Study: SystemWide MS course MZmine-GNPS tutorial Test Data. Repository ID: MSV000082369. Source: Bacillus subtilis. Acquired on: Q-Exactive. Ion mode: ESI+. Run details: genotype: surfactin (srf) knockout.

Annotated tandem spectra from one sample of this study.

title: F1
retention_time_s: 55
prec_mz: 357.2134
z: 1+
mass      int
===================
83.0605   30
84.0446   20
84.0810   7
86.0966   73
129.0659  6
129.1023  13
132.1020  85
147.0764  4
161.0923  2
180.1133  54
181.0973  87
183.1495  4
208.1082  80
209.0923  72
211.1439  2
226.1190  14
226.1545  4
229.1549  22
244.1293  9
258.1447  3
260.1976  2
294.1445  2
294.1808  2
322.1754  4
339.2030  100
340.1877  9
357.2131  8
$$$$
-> C16H29N4O5+; most likely C16H28N4O5 as [M+H]+. No structure assigned. (p = 0.99).
Peak formulas, by exact mass: 357.2131 C16H29N4O5+ precursor; 340.1877 C16H26N3O5+; 339.2030 C16H27N4O4+; 244.1293 C10H18N3O4+; 229.1549 C11H21N2O3+; 226.1545 C11H20N3O2+; 226.1190 C10H16N3O3+; 209.0923 C10H13N2O3+; 208.1082 C10H14N3O2+; 181.0973 C9H13N2O2+; 180.1133 C9H14N3O+; 132.1020 C6H14NO2+; 129.1023 C6H13N2O+; 129.0659 C5H9N2O2+; 86.0966 C5H12N+; 84.0810 C5H10N+; 84.0446 C4H6NO+; 83.0605 C4H7N2+
Ranked candidates for C16H28N4O5 [M+H]+: 0.27 Gln-Pro-Leu, CC(C)CC(NC(=O)C1CCCN1C(=O)C(N)CCC(N)=O)C(=O)O; 0.15 Gln-Pro-Ile, CCC(C)C(NC(=O)C1CCCN1C(=O)C(N)CCC(N)=O)C(=O)O; 0.58 other

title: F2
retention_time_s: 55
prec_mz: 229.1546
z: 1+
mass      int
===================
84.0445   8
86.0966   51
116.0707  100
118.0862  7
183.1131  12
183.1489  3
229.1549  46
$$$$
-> The ion is C11H21N2O3+. Likely class: Carboxylic acids and derivatives. (p = 1.00).
Peak formulas, by exact mass: 229.1549 C11H21N2O3+ precursor; 183.1131 C9H15N2O2+; 118.0862 C5H12NO2+; 116.0707 C5H10NO2+; 86.0966 C5H12N+; 84.0445 C4H6NO+

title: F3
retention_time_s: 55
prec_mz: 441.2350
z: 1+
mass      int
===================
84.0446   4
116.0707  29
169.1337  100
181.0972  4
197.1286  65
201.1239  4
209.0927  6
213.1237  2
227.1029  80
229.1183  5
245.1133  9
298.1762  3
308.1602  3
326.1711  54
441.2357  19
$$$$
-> C20H33N4O7+; most likely C20H32N4O7 as [M+H]+. No structure assigned. Likely class: Polypeptides. (p = 1.00).
Peak formulas, by exact mass: 441.2357 C20H33N4O7+ precursor; 326.1711 C15H24N3O5+; 245.1133 C10H17N2O5+; 229.1183 C10H17N2O4+; 227.1029 C10H15N2O4+; 209.0927 C10H13N2O3+; 197.1286 C10H17N2O2+; 169.1337 C9H17N2O+; 116.0707 C5H10NO2+
Ranked candidates for C20H32N4O7 [M+H]+: 0.22 CC(C)C(NC(=O)C1CCCN1)C(=O)NC(CCC(=O)O)C(=O)N1CCCC1C(=O)O (in silico); 0.78 other

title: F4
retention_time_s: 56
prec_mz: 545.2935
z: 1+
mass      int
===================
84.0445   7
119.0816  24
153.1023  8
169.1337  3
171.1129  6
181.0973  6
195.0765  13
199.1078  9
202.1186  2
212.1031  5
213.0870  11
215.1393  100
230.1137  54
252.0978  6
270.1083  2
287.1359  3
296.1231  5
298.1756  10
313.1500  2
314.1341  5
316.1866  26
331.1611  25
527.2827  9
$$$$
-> C23H41N6O9+; most likely C23H40N6O9 as [M+H]+. No structure assigned. Likely class: Carboxylic acids and derivatives. (p = 0.98).
Peak formulas, by exact mass: 527.2827 C23H39N6O8+; 331.1611 C13H23N4O6+; 316.1866 C14H26N3O5+; 314.1341 C13H20N3O6+; 298.1756 C14H24N3O4+; 252.0978 C11H14N3O4+; 230.1137 C9H16N3O4+; 215.1393 C10H19N2O3+; 213.0870 C9H13N2O4+; 212.1031 C9H14N3O3+; 199.1078 C9H15N2O3+; 195.0765 C9H11N2O3+; 181.0973 C9H13N2O2+; 171.1129 C8H15N2O2+; 153.1023 C8H13N2O+; 119.0816 C4H11N2O2+; 84.0445 C4H6NO+
Ranked candidates for C23H40N6O9 [M+H]+: 0.22 CC(C)C(NC(=O)C1CCCN1C(=O)C(NC(=O)C(CCC(N)=O)NC(=O)C(N)C(C)O)C(C)O)C(=O)O (in silico); 0.78 other

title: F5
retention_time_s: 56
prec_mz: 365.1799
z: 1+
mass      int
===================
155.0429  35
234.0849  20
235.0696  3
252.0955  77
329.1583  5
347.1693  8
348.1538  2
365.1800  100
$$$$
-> C15H26N4NaO5+; most likely C15H26N4O5 as [M+Na]+. No structure assigned. (p = 0.99).
Peak formulas, by exact mass: 365.1800 C15H26N4NaO5+ precursor; 347.1693 C15H24N4NaO4+; 252.0955 C9H15N3NaO4+; 234.0849 C9H13N3NaO3+; 155.0429 C4H8N2NaO3+

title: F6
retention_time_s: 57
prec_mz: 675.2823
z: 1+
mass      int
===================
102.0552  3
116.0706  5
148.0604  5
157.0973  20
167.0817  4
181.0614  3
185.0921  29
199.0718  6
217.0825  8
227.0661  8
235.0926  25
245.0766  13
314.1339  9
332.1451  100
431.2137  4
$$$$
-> C27H43N6O14+; most likely C27H42N6O14 as [M+H]+. No structure assigned. Likely class: Polypeptides. (p = 0.98).
Peak formulas, by exact mass: 314.1339 C13H20N3O6+; 245.0766 C9H13N2O6+; 235.0926 C8H15N2O6+; 227.0661 C9H11N2O5+; 185.0921 C8H13N2O3+; 157.0973 C7H13N2O2+; 148.0604 C5H10NO4+; 116.0706 C5H10NO2+

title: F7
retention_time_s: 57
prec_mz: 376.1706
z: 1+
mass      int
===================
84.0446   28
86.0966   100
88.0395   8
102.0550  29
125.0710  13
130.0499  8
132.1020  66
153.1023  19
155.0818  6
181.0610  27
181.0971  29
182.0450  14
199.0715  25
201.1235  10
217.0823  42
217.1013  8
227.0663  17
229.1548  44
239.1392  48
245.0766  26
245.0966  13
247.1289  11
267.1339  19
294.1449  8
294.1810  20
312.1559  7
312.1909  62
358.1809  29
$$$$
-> C15H26N3O8+; most likely C15H25N3O8 as [M+H]+. No structure assigned. Likely class: Polypeptides. (p = 0.95).
Peak formulas, by exact mass: 312.1559 C14H22N3O5+; 294.1449 C14H20N3O4+; 267.1339 C13H19N2O4+; 247.1289 C10H19N2O5+; 245.0766 C9H13N2O6+; 239.1392 C12H19N2O3+; 229.1548 C11H21N2O3+; 227.0663 C9H11N2O5+; 217.0823 C8H13N2O5+; 201.1235 C9H17N2O3+; 199.0715 C8H11N2O4+; 182.0450 C8H8NO4+; 181.0971 C9H13N2O2+; 181.0610 C8H9N2O3+; 155.0818 C7H11N2O2+; 153.1023 C8H13N2O+; 132.1020 C6H14NO2+; 130.0499 C5H8NO3+; 125.0710 C6H9N2O+; 102.0550 C4H8NO2+; 88.0395 C3H6NO2+; 86.0966 C5H12N+; 84.0446 C4H6NO+

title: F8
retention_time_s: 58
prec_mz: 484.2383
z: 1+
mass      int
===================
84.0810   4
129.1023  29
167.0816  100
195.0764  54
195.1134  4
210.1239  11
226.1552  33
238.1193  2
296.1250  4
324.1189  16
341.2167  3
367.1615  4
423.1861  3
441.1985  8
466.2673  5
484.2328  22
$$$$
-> The ion is C19H35N5NaO8+. Another ion of the same compound would help confirm this. (p = 0.92).
Peak formulas, by exact mass: 484.2328 C19H35N5NaO8+ precursor; 226.1552 C11H20N3O2+; 210.1239 C10H16N3O2+; 195.0764 C9H11N2O3+; 167.0816 C8H11N2O2+; 129.1023 C6H13N2O+; 84.0810 C5H10N+

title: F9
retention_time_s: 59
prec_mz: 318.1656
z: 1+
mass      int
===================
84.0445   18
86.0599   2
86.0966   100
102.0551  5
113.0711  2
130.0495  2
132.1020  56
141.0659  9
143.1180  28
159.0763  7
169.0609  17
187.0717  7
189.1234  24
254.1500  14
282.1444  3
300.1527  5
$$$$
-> C13H24N3O6+; most likely C13H23N3O6 as [M+H]+. No structure assigned. Likely class: Carboxylic acids and derivatives. (p = 1.00).
Peak formulas, by exact mass: 254.1500 C12H20N3O3+; 189.1234 C8H17N2O3+; 187.0717 C7H11N2O4+; 169.0609 C7H9N2O3+; 159.0763 C6H11N2O3+; 143.1180 C7H15N2O+; 141.0659 C6H9N2O2+; 132.1020 C6H14NO2+; 102.0551 C4H8NO2+; 86.0966 C5H12N+; 84.0445 C4H6NO+
Ranked candidates for C13H23N3O6 [M+H]+: 0.16 Glu-Gly-Leu, CC(C)CC(NC(=O)CNC(=O)C(N)CCC(=O)O)C(=O)O; 0.08 Glu-Gly-Ile, CCC(C)C(NC(=O)CNC(=O)C(N)CCC(=O)O)C(=O)O; 0.76 other

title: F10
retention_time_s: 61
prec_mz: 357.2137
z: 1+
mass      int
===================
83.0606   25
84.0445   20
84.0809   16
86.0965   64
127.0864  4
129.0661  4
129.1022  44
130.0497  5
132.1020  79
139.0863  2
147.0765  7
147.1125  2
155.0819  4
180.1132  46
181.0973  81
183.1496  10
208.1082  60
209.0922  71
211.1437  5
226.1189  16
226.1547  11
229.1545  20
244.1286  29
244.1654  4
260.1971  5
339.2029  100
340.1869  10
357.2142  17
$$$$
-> C16H29N4O5+; most likely C16H28N4O5 as [M+H]+. No structure assigned. (p = 0.98).
Peak formulas, by exact mass: 357.2142 C16H29N4O5+ precursor; 340.1869 C16H26N3O5+; 339.2029 C16H27N4O4+; 260.1971 C12H26N3O3+; 244.1654 C11H22N3O3+; 244.1286 C10H18N3O4+; 229.1545 C11H21N2O3+; 226.1547 C11H20N3O2+; 226.1189 C10H16N3O3+; 211.1437 C11H19N2O2+; 209.0922 C10H13N2O3+; 208.1082 C10H14N3O2+; 183.1496 C10H19N2O+; 181.0973 C9H13N2O2+; 180.1132 C9H14N3O+; 155.0819 C7H11N2O2+; 147.0765 C5H11N2O3+; 132.1020 C6H14NO2+; 130.0497 C5H8NO3+; 129.1022 C6H13N2O+; 129.0661 C5H9N2O2+; 127.0864 C6H11N2O+; 86.0965 C5H12N+; 84.0809 C5H10N+; 84.0445 C4H6NO+; 83.0606 C4H7N2+
Ranked candidates for C16H28N4O5 [M+H]+: 0.27 Gln-Pro-Leu, CC(C)CC(NC(=O)C1CCCN1C(=O)C(N)CCC(N)=O)C(=O)O; 0.15 Gln-Pro-Ile, CCC(C)C(NC(=O)C1CCCN1C(=O)C(N)CCC(N)=O)C(=O)O; 0.58 other

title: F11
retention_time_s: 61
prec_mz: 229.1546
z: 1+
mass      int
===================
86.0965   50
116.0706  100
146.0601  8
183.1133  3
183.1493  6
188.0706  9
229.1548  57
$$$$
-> The ion is C11H21N2O3+. Likely class: Carboxylic acids and derivatives. (p = 1.00).
Peak formulas, by exact mass: 229.1548 C11H21N2O3+ precursor; 183.1493 C10H19N2O+; 116.0706 C5H10NO2+; 86.0965 C5H12N+

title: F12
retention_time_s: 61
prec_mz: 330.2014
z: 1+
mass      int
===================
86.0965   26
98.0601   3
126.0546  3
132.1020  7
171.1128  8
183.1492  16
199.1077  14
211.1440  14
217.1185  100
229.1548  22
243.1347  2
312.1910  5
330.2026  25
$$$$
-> C15H28N3O5+; most likely C15H27N3O5 as [M+H]+. No structure assigned. Likely class: Carboxylic acids and derivatives. (p = 0.98).
Peak formulas, by exact mass: 330.2026 C15H28N3O5+ precursor; 312.1910 C15H26N3O4+; 229.1548 C11H21N2O3+; 217.1185 C9H17N2O4+; 211.1440 C11H19N2O2+; 199.1077 C9H15N2O3+; 183.1492 C10H19N2O+; 171.1128 C8H15N2O2+; 132.1020 C6H14NO2+; 86.0965 C5H12N+
Ranked candidates for C15H27N3O5 [M+H]+: 0.30 Ile-Pro-Thr, CCC(C)C(N)C(=O)N1CCCC1C(=O)NC(C(=O)O)C(C)O; 0.17 Leu-Pro-Thr, CC(C)CC(N)C(=O)N1CCCC1C(=O)NC(C(=O)O)C(C)O; 0.53 other
